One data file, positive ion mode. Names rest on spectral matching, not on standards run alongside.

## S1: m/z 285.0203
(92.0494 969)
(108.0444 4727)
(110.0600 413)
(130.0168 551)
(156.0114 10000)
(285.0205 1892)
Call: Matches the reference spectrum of Sulfachloropyridazine. Formula C10H9ClN4O2S, ion [M+H]+, structure Nc1ccc(S(=O)(=O)Nc2ccc(Cl)nn2)cc1. tR 2.5 min.
Assigned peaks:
  92.0494 C6H6N+ (*c1ccc(N)cc1)
  108.0444 C6H6NO+
  110.0600 C6H8NO+
  130.0168 C4H5ClN3+ (*Nc1ccc(Cl)nn1)
  156.0114 C6H6NO2S+ (*S(=O)(=O)c1ccc(N)cc1)
  285.0205 C10H10ClN4O2S+ precursor

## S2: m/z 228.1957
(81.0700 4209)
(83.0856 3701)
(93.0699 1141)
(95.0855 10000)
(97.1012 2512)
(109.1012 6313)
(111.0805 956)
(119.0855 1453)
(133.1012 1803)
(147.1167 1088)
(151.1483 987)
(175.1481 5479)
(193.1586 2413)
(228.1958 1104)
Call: Composition C13H26NO2+; not identified further. Estimated probability 1.00. tR 3.8 min.
Assigned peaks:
  81.0700 C6H9+
  83.0856 C6H11+
  93.0699 C7H9+
  95.0855 C7H11+
  97.1012 C7H13+
  109.1012 C8H13+
  111.0805 C7H11O+
  119.0855 C9H11+
  133.1012 C10H13+ (C3H13NO2 lost)
  147.1167 C11H15+ (C2H11NO2 lost)
  151.1483 C11H19+ (C2H7NO2 lost)
  175.1481 C13H19+ (2 H2O + NH3 lost)
  193.1586 C13H21O+ (H2O + NH3 lost)
  228.1958 C13H26NO2+ precursor

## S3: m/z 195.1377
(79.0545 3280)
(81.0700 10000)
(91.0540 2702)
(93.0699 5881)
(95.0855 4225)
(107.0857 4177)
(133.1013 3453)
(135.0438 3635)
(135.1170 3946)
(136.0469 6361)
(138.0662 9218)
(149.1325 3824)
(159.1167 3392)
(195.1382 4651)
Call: Composition C12H19O2+; not identified further. Estimated probability 1.00. tR 3.8 min.
Assigned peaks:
  79.0545 C6H7+
  81.0700 C6H9+
  91.0540 C7H7+
  93.0699 C7H9+
  95.0855 C7H11+
  107.0857 C8H11+ (C4H8O2 lost)
  133.1013 C10H13+ (C2H6O2 lost)
  135.1170 C10H15+ (C2H4O2 lost)
  149.1325 C11H17+ (CH2O2 lost)
  159.1167 C12H15+ (2 H2O lost)
  195.1382 C12H19O2+ precursor

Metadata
Sample origin: Homo sapiens
Mass spectrometer: Q Exactive
Clinical group: no disease reported
Method: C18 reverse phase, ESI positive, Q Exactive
Extract: methanol-water (1:1)
Material: tooth powder
Title: phase2 1000 teeth
Keywords: Teeth, Stains
